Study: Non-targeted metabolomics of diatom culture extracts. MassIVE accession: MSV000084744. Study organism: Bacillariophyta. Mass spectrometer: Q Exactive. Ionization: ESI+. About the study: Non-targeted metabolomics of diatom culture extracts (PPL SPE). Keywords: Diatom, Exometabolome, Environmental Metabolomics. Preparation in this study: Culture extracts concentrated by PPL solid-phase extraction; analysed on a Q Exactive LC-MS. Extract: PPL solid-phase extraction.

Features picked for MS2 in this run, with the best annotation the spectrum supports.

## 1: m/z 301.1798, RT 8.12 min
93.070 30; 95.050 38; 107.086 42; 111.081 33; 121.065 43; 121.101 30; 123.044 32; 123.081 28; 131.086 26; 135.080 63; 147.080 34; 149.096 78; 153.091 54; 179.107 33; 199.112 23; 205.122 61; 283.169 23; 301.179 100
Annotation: Composition C19H25O3+; not identified further. Estimated probability 1.00.
Peak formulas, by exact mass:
  93.070 C7H9+
  95.050 C6H7O+
  107.086 C8H11+
  111.081 C7H11O+
  121.065 C8H9O+
  123.044 C7H7O2+
  131.086 C10H11+
  147.080 C10H11O+
  153.091 C9H13O2+
  179.107 C11H15O2+
  199.112 C14H15O+
  205.122 C13H17O2+ loss of C6H8O
  283.169 C19H23O2+ loss of H2O
  301.179 C19H25O3+ (precursor)

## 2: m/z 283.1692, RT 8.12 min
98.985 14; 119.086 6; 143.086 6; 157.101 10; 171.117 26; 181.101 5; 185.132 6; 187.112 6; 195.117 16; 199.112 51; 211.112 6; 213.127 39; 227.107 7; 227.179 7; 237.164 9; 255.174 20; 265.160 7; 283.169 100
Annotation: Composition C19H23O2+; not identified further. Estimated probability 1.00. May be an in-source fragment of 1.
Peak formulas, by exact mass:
  119.086 C9H11+
  143.086 C11H11+
  157.101 C12H13+
  171.117 C13H15+
  181.101 C14H13+
  185.132 C14H17+ loss of C5H6O2
  187.112 C13H15O+ loss of C6H8O
  195.117 C15H15+ loss of C4H8O2
  199.112 C14H15O+ loss of C5H8O
  211.112 C15H15O+ loss of C4H8O
  213.127 C15H17O+ loss of C4H6O
  227.107 C15H15O2+ loss of C4H8
  227.179 C17H23+ loss of C2O2
  237.164 C18H21+ loss of CH2O2
  255.174 C18H23O+ loss of CO
  283.169 C19H23O2+ (precursor)

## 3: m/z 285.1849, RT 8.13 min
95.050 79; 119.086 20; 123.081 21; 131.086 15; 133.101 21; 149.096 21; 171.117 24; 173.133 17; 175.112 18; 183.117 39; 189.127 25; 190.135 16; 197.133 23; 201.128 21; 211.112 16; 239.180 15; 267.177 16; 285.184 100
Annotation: Composition C19H25O2+; not identified further. Estimated probability 1.00.
Peak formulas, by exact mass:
  95.050 C6H7O+
  119.086 C9H11+
  131.086 C10H11+
  171.117 C13H15+
  173.133 C13H17+
  175.112 C12H15O+
  183.117 C14H15+
  189.127 C13H17O+ loss of C6H8O
  190.135 C13H18O+•
  197.133 C15H17+ loss of C4H8O2
  201.128 C14H17O+ loss of C5H8O
  211.112 C15H15O+ loss of C4H10O
  239.180 C18H23+ loss of CH2O2
  285.184 C19H25O2+ (precursor)

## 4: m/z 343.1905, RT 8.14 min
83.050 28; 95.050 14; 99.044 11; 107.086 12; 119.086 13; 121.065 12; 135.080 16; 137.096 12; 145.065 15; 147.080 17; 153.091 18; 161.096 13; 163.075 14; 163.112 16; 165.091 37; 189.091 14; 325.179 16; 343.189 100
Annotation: Composition C21H27O4+; not identified further. Estimated probability 1.00.
Peak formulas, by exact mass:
  83.050 C5H7O+
  95.050 C6H7O+
  99.044 C5H7O2+
  107.086 C8H11+
  119.086 C9H11+
  121.065 C8H9O+
  137.096 C9H13O+
  145.065 C10H9O+
  147.080 C10H11O+
  153.091 C9H13O2+
  161.096 C11H13O+
  163.075 C10H11O2+
  163.112 C11H15O+
  165.091 C10H13O2+
  189.091 C12H13O2+
  325.179 C21H25O3+ loss of H2O
  343.189 C21H27O4+ (precursor)

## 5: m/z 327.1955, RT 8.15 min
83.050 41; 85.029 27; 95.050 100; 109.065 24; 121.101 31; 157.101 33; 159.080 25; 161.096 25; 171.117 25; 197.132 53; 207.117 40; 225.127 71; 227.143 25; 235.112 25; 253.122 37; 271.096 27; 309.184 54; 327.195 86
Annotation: Composition C21H27O3+; not identified further. Estimated probability 1.00.
Peak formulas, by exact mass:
  83.050 C5H7O+
  85.029 C4H5O2+
  95.050 C6H7O+
  109.065 C7H9O+
  157.101 C12H13+
  159.080 C11H11O+
  161.096 C11H13O+
  171.117 C13H15+
  197.132 C15H17+
  207.117 C16H15+
  225.127 C16H17O+
  227.143 C16H19O+
  253.122 C17H17O2+ loss of C4H10O
  309.184 C21H25O2+ loss of H2O
  327.195 C21H27O3+ (precursor)

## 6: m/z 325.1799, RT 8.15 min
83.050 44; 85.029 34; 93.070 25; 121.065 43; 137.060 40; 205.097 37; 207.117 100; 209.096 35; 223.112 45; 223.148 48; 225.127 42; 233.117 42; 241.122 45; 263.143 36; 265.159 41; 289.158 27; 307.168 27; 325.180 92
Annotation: Composition C21H25O3+; not identified further. Estimated probability 1.00.
Peak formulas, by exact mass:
  83.050 C5H7O+
  85.029 C4H5O2+
  93.070 C7H9+
  121.065 C8H9O+
  137.060 C8H9O2+
  207.117 C16H15+
  209.096 C15H13O+
  223.112 C16H15O+
  223.148 C17H19+
  225.127 C16H17O+
  233.117 C14H17O3+ loss of C7H8
  241.122 C16H17O2+ loss of C5H8O
  263.143 C19H19O+ loss of C2H6O2
  265.159 C19H21O+ loss of C2H4O2
  325.180 C21H25O3+ (precursor)
Structure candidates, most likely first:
  Cortisone, CC12CCC(=O)C=C1CCC1C2C(=O)CC2(C)C1CCC2(O)C(=O)CO as [M+H-2H2O]+, p=0.30
  CC(=O)C1=CCC2C3C=CC4=CC(=O)CCC4(C)C3C(=O)CC12C as [M+H]+ (in silico), p=0.04
  CC(=O)C12OC1CC1C3C=CC4=CC(=O)CCC4(C)C3CC(O)C12C as [M+H-H2O]+, p=0.03
  not listed, p=0.63

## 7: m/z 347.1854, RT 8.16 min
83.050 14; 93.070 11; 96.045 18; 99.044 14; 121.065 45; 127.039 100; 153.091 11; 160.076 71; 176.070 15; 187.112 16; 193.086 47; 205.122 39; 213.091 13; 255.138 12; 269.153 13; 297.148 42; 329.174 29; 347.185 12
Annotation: Composition C20H27O5+; not identified further. Estimated probability 1.00.
Peak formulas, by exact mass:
  83.050 C5H7O+
  93.070 C7H9+
  99.044 C5H7O2+
  121.065 C8H9O+
  127.039 C6H7O3+
  153.091 C9H13O2+
  187.112 C13H15O+
  193.086 C11H13O3+
  205.122 C13H17O2+
  213.091 C14H13O2+
  255.138 C17H19O2+ loss of C3H8O3
  269.153 C18H21O2+ loss of C2H6O3
  297.148 C19H21O3+ loss of CH6O2
  329.174 C20H25O4+ loss of H2O
  347.185 C20H27O5+ (precursor)

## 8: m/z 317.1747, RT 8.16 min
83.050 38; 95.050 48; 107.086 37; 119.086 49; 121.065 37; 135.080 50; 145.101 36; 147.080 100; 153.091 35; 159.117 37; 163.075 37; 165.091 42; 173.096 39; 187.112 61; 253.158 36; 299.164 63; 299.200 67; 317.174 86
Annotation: Composition C19H25O4+; not identified further. Estimated probability 1.00.
Peak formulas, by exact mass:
  83.050 C5H7O+
  95.050 C6H7O+
  107.086 C8H11+
  119.086 C9H11+
  121.065 C8H9O+
  147.080 C10H11O+
  153.091 C9H13O2+
  159.117 C12H15+
  163.075 C10H11O2+
  165.091 C10H13O2+
  173.096 C12H13O+
  187.112 C13H15O+
  253.158 C18H21O+ loss of CH2O2 + H2O
  299.164 C19H23O3+ loss of H2O
  317.174 C19H25O4+ (precursor)

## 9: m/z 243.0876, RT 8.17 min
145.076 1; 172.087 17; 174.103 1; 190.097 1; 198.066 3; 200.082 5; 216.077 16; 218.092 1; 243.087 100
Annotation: [M+H]+ of lumichrome (C12H10N4O2); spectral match. Cc1cc2nc3[nH]c(=O)[nH]c(=O)c3nc2cc1C. (Pteridines and derivatives).
Peak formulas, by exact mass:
  172.087 C10H10N3+ loss of C2HNO2
  198.066 C11H8N3O+ loss of CH3NO
  200.082 C11H10N3O+ loss of HNCO
  216.077 C11H10N3O2+ loss of HCN
  243.087 C12H11N4O2+ (precursor)

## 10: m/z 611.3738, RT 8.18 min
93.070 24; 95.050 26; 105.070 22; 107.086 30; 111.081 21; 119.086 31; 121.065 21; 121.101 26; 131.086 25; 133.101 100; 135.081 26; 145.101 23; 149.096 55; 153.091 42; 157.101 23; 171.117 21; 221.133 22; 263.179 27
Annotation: Composition C40H51O5+; not identified further. Another ion of the same compound would help confirm this. Estimated probability 0.95.
Peak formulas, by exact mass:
  93.070 C7H9+
  95.050 C6H7O+
  105.070 C8H9+
  107.086 C8H11+
  111.081 C7H11O+
  119.086 C9H11+
  121.065 C8H9O+
  131.086 C10H11+
  153.091 C9H13O2+
  157.101 C12H13+
  171.117 C13H15+
  221.133 C17H17+
  263.179 C20H23+

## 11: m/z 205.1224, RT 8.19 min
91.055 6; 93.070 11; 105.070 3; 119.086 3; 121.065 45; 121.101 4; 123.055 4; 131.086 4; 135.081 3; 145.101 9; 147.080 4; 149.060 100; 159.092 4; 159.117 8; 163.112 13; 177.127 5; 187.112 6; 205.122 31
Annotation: Composition C13H17O2+; not identified further. Estimated probability 1.00.
Peak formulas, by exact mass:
  91.055 C7H7+
  93.070 C7H9+
  121.065 C8H9O+ loss of C5H8O
  149.060 C9H9O2+ loss of C4H8
  159.117 C12H15+ loss of CH2O2
  163.112 C11H15O+ loss of C2H2O
  177.127 C12H17O+ loss of CO
  187.112 C13H15O+ loss of H2O
  205.122 C13H17O2+ (precursor)

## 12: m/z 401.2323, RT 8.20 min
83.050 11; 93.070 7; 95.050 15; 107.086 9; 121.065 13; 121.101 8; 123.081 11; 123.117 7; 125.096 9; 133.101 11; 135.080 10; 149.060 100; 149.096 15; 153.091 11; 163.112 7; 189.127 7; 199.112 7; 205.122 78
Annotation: Composition C24H33O5+; not identified further. Estimated probability 1.00.
Peak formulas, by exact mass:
  83.050 C5H7O+
  93.070 C7H9+
  95.050 C6H7O+
  107.086 C8H11+
  121.065 C8H9O+
  123.117 C9H15+
  125.096 C8H13O+
  149.060 C9H9O2+
  153.091 C9H13O2+
  163.112 C11H15O+
  189.127 C13H17O+
  199.112 C14H15O+
  205.122 C13H17O2+

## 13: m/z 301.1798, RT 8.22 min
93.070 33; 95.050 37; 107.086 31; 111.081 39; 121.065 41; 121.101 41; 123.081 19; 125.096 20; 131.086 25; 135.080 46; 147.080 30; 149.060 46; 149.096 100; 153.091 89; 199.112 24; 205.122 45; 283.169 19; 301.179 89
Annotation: Composition C19H25O3+; not identified further. Estimated probability 1.00.
Peak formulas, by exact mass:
  93.070 C7H9+
  95.050 C6H7O+
  107.086 C8H11+
  111.081 C7H11O+
  121.065 C8H9O+
  125.096 C8H13O+
  131.086 C10H11+
  147.080 C10H11O+
  149.060 C9H9O2+
  153.091 C9H13O2+
  199.112 C14H15O+
  205.122 C13H17O2+ loss of C6H8O
  283.169 C19H23O2+ loss of H2O
  301.179 C19H25O3+ (precursor)

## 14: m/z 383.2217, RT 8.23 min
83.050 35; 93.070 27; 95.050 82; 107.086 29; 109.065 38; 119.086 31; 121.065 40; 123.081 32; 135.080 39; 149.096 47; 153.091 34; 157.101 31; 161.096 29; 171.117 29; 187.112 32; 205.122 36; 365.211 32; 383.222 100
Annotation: Composition C24H31O4+; not identified further. Estimated probability 1.00.
Peak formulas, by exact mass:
  83.050 C5H7O+
  93.070 C7H9+
  95.050 C6H7O+
  107.086 C8H11+
  109.065 C7H9O+
  119.086 C9H11+
  121.065 C8H9O+
  153.091 C9H13O2+
  157.101 C12H13+
  161.096 C11H13O+
  171.117 C13H15+
  187.112 C13H15O+
  205.122 C13H17O2+
  365.211 C24H29O3+ loss of H2O
  383.222 C24H31O4+ (precursor)

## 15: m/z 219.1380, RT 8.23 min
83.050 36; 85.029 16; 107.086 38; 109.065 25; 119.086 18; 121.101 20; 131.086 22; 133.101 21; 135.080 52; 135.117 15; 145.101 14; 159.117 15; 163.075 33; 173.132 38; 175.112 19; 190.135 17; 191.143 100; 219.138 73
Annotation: Composition C14H19O2+; not identified further. Estimated probability 1.00.
Peak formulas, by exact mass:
  83.050 C5H7O+
  85.029 C4H5O2+
  107.086 C8H11+
  109.065 C7H9O+
  119.086 C9H11+
  131.086 C10H11+ loss of C4H8O2
  135.117 C10H15+ loss of C4H4O2
  159.117 C12H15+ loss of C2H4O2
  163.075 C10H11O2+ loss of C4H8
  173.132 C13H17+ loss of CH2O2
  175.112 C12H15O+ loss of C2H4O
  190.135 C13H18O+•
  191.143 C13H19O+ loss of CO
  219.138 C14H19O2+ (precursor)

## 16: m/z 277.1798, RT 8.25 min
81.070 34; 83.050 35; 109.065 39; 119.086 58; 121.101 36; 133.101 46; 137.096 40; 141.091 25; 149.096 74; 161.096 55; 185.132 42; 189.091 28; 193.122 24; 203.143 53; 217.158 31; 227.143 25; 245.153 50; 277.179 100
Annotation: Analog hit: Walleminone | C=C1CC(O)C(O)C(C)C(=O)CC2C1CC2(C)C | [M+H-H2O]+ | delta +42.0106 | +C2H2O. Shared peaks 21, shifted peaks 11. Ion formula C17H25O3+. Treat the relationship as a lead only.
Peak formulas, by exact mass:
  81.070 C6H9+
  83.050 C5H7O+
  109.065 C7H9O+
  119.086 C9H11+
  137.096 C9H13O+
  161.096 C11H13O+
  189.091 C12H13O2+ loss of C5H12O
  203.143 C14H19O+ loss of C3H6O2
  217.158 C15H21O+ loss of C2H4O2
  277.179 C17H25O3+ (precursor)

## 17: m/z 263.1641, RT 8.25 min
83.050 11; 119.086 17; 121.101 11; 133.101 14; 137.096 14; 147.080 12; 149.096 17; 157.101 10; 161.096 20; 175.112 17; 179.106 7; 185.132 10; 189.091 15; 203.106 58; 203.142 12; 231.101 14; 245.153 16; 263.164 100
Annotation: Composition C16H23O3+; not identified further. Estimated probability 1.00.
Peak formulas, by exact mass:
  83.050 C5H7O+
  119.086 C9H11+
  137.096 C9H13O+
  147.080 C10H11O+
  157.101 C12H13+
  161.096 C11H13O+
  175.112 C12H15O+ loss of C4H8O2
  179.106 C11H15O2+ loss of C5H8O
  185.132 C14H17+ loss of C2H6O3
  189.091 C12H13O2+ loss of C4H10O
  203.106 C13H15O2+ loss of C3H8O
  203.142 C14H19O+ loss of C2H4O2
  245.153 C16H21O2+ loss of H2O
  263.164 C16H23O3+ (precursor)

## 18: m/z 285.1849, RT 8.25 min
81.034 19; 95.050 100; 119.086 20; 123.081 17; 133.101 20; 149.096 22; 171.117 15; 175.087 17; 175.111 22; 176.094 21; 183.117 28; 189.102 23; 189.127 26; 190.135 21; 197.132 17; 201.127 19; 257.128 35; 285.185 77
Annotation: Composition C19H25O2+; not identified further. Estimated probability 1.00.
Peak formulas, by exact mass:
  81.034 C5H5O+
  95.050 C6H7O+
  119.086 C9H11+
  171.117 C13H15+
  175.111 C12H15O+
  183.117 C14H15+
  189.127 C13H17O+ loss of C6H8O
  190.135 C13H18O+•
  197.132 C15H17+ loss of C4H8O2
  201.127 C14H17O+ loss of C5H8O
  285.185 C19H25O2+ (precursor)

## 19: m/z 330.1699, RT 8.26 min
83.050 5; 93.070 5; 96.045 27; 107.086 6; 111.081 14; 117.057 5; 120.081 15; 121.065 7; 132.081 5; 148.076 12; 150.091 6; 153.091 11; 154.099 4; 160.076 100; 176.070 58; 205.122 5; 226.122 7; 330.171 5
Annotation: Ion C19H24NO4+, likely [M+H]+ of C19H23NO4; structure open. Estimated probability 0.89.
Peak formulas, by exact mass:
  83.050 C5H7O+
  93.070 C7H9+
  96.045 C5H6NO+
  107.086 C8H11+
  111.081 C7H11O+
  120.081 C8H10N+
  121.065 C8H9O+
  132.081 C9H10N+
  148.076 C9H10NO+
  150.091 C9H12NO+
  153.091 C9H13O2+
  160.076 C10H10NO+
  176.070 C10H10NO2+
  205.122 C13H17O2+
  226.122 C15H16NO+
  330.171 C19H24NO4+ (precursor)

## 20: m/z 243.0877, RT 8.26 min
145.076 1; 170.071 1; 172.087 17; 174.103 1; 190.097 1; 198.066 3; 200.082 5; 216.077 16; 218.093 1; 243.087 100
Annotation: Putatively lumichrome (C12H10N4O2, [M+H]+): Cc1cc2nc3[nH]c(=O)[nH]c(=O)c3nc2cc1C A positional isomer or stereoisomer could give the same spectrum. Class: Organoheterocyclic compounds > Pteridines and derivatives.
Peak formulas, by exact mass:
  172.087 C10H10N3+ loss of C2HNO2
  198.066 C11H8N3O+ loss of CH3NO
  200.082 C11H10N3O+ loss of HNCO
  216.077 C11H10N3O2+ loss of HCN
  243.087 C12H11N4O2+ (precursor)

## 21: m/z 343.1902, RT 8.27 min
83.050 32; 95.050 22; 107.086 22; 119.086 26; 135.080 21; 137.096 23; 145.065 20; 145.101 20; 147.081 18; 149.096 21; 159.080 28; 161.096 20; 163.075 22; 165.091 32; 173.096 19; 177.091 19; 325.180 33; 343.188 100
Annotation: Not annotated.

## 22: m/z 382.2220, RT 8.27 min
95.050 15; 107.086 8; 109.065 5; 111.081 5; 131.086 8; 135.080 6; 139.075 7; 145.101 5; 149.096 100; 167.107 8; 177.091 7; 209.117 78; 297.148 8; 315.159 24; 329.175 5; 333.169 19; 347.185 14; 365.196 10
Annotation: Ion C20H32NO6+, likely [M+NH4]+ of C20H28O6; structure open. Estimated probability 0.98.
Peak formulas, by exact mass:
  95.050 C6H7O+
  107.086 C8H11+
  109.065 C7H9O+
  111.081 C7H11O+
  131.086 C10H11+
  139.075 C8H11O2+
  167.107 C10H15O2+
  177.091 C11H13O2+
  209.117 C12H17O3+
  297.148 C19H21O3+ loss of CH11NO3
  315.159 C19H23O4+ loss of CH9NO2
  329.175 C20H25O4+ loss of 2 H2O + NH3
  333.169 C19H25O5+ loss of CH7NO
  347.185 C20H27O5+ loss of H2O + NH3
  365.196 C20H29O6+ loss of NH3

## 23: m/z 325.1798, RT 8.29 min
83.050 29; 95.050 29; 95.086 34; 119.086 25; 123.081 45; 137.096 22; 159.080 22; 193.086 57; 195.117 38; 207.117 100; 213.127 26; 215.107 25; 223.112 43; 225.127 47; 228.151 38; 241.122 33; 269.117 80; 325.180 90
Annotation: Composition C21H25O3+; not identified further. Estimated probability 0.99.
Peak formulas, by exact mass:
  83.050 C5H7O+
  95.050 C6H7O+
  95.086 C7H11+
  119.086 C9H11+
  137.096 C9H13O+
  159.080 C11H11O+
  193.086 C11H13O3+
  195.117 C15H15+
  207.117 C16H15+
  213.127 C15H17O+
  215.107 C14H15O2+
  223.112 C16H15O+
  225.127 C16H17O+
  228.151 C16H20O+•
  241.122 C16H17O2+ loss of C5H8O
  269.117 C17H17O3+ loss of C4H8
  325.180 C21H25O3+ (precursor)

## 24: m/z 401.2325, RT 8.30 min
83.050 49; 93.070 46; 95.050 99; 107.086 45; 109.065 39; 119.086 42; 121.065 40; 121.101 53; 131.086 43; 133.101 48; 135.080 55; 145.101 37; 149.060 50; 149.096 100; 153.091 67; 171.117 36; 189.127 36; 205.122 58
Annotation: Composition C24H33O5+; not identified further. Estimated probability 1.00.
Peak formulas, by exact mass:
  83.050 C5H7O+
  93.070 C7H9+
  95.050 C6H7O+
  107.086 C8H11+
  109.065 C7H9O+
  119.086 C9H11+
  121.065 C8H9O+
  131.086 C10H11+
  149.060 C9H9O2+
  153.091 C9H13O2+
  171.117 C13H15+
  189.127 C13H17O+
  205.122 C13H17O2+

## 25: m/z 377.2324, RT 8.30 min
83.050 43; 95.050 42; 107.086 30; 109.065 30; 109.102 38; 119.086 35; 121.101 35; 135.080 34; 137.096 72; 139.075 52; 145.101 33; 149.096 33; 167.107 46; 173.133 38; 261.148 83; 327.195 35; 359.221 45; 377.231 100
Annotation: Composition C22H33O5+; not identified further. Estimated probability 1.00.
Peak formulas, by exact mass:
  83.050 C5H7O+
  95.050 C6H7O+
  107.086 C8H11+
  109.065 C7H9O+
  109.102 C8H13+
  119.086 C9H11+
  137.096 C9H13O+
  139.075 C8H11O2+
  167.107 C10H15O2+
  173.133 C13H17+
  261.148 C16H21O3+
  327.195 C21H27O3+ loss of CH6O2
  359.221 C22H31O4+ loss of H2O
  377.231 C22H33O5+ (precursor)

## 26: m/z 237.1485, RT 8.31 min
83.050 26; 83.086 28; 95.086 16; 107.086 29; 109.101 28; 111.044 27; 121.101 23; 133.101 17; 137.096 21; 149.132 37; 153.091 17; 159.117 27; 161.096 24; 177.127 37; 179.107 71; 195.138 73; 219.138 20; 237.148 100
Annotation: Composition C14H21O3+; not identified further. Estimated probability 1.00.
Peak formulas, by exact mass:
  83.050 C5H7O+
  83.086 C6H11+
  95.086 C7H11+
  107.086 C8H11+
  109.101 C8H13+
  111.044 C6H7O2+
  137.096 C9H13O+
  149.132 C11H17+ loss of C3H4O3
  153.091 C9H13O2+ loss of C5H8O
  159.117 C12H15+ loss of C2H6O3
  161.096 C11H13O+ loss of C3H8O2
  177.127 C12H17O+ loss of C2H4O2
  179.107 C11H15O2+ loss of C3H6O
  195.138 C12H19O2+ loss of C2H2O
  219.138 C14H19O2+ loss of H2O
  237.148 C14H21O3+ (precursor)

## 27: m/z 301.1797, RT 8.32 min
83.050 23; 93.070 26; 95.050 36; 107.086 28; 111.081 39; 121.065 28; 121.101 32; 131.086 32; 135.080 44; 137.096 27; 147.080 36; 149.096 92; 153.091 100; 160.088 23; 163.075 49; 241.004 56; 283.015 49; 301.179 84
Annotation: Composition C19H25O3+; not identified further. Estimated probability 1.00.
Peak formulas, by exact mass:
  83.050 C5H7O+
  93.070 C7H9+
  95.050 C6H7O+
  107.086 C8H11+
  111.081 C7H11O+
  121.065 C8H9O+
  131.086 C10H11+
  137.096 C9H13O+
  147.080 C10H11O+
  153.091 C9H13O2+
  160.088 C11H12O+•
  163.075 C10H11O2+
  301.179 C19H25O3+ (precursor)

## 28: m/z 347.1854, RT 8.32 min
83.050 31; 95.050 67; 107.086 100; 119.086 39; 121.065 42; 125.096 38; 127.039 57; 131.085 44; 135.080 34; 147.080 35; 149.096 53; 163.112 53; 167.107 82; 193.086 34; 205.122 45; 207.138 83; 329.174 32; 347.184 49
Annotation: Composition C20H27O5+; not identified further. Estimated probability 0.99.
Peak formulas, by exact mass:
  83.050 C5H7O+
  95.050 C6H7O+
  107.086 C8H11+
  119.086 C9H11+
  121.065 C8H9O+
  125.096 C8H13O+
  127.039 C6H7O3+
  131.085 C10H11+
  147.080 C10H11O+
  163.112 C11H15O+
  167.107 C10H15O2+
  193.086 C11H13O3+
  205.122 C13H17O2+
  207.138 C13H19O2+
  347.184 C20H27O5+ (precursor)

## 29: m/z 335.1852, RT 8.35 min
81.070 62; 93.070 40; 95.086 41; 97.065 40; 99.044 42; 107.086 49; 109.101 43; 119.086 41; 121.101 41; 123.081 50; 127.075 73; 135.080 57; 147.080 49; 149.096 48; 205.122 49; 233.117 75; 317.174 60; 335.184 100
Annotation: Composition C19H27O5+; not identified further. Estimated probability 0.97.
Peak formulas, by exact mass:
  81.070 C6H9+
  93.070 C7H9+
  95.086 C7H11+
  97.065 C6H9O+
  99.044 C5H7O2+
  107.086 C8H11+
  109.101 C8H13+
  119.086 C9H11+
  127.075 C7H11O2+
  147.080 C10H11O+
  205.122 C13H17O2+
  233.117 C14H17O3+
  335.184 C19H27O5+ (precursor)
